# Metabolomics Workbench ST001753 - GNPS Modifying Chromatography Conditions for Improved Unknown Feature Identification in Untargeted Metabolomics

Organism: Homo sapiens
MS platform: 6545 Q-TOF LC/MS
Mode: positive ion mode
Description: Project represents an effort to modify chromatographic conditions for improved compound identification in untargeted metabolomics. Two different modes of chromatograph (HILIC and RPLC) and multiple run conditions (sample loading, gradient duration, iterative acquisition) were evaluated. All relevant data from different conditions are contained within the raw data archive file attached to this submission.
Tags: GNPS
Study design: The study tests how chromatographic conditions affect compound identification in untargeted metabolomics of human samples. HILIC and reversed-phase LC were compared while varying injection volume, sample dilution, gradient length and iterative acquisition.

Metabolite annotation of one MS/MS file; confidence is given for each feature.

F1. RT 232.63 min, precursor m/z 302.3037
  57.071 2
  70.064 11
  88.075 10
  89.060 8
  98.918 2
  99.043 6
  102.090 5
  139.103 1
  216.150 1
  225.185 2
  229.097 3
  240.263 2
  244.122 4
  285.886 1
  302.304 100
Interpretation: Ion C18H40NO2+, likely [M+H]+ of C18H39NO2; structure open. Confidence 0.94.
Peak formulas, by exact mass: 57.071 = C4H9+; 70.064 = C4H8N+; 88.075 = C4H10NO+; 102.090 = C5H12NO+; 302.304 = precursor
Candidates, with the chance of each: 2,2'-(Tetradecylimino)diethanol, CCCCCCCCCCCCCCN(CCO)CCO as [M+H]+, p=0.36; stearic acid, CCCCCCCCCCCCCCCCCC(=O)O as [M+NH4]+, p=0.08; other, p=0.56

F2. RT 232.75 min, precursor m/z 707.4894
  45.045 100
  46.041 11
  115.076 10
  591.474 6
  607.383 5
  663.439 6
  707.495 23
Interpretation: No confident match or formula.

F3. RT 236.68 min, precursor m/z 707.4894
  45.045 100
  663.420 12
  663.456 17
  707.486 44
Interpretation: Unassigned.

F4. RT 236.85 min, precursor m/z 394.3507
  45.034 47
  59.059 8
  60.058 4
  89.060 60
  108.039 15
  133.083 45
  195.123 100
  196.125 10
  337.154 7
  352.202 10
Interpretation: Ion C21H48NO5+, likely [M+NH4]+ of C21H44O5; structure open. Class: Organooxygen compounds. Confidence 0.93.
Peak formulas, by exact mass: 45.034 = C2H5O+; 195.123 = C8H19O5+ loss of C13H29N
Candidates for C21H44O5 [M+NH4]+, with the chance of each: 2-[2-[2-(2-tridecoxyethoxy)ethoxy]ethoxy]ethanol, CCCCCCCCCCCCCOCCOCCOCCOCCO, p=0.13; 2-[2-[2-(2-tridecan-7-yloxyethoxy)ethoxy]ethoxy]ethanol, CCCCCCC(CCCCCC)OCCOCCOCCOCCO, p=0.06; CCCCCCCCCCCC(C)OCCOCCOCCOCCO (in silico), p=0.04; other, p=0.77
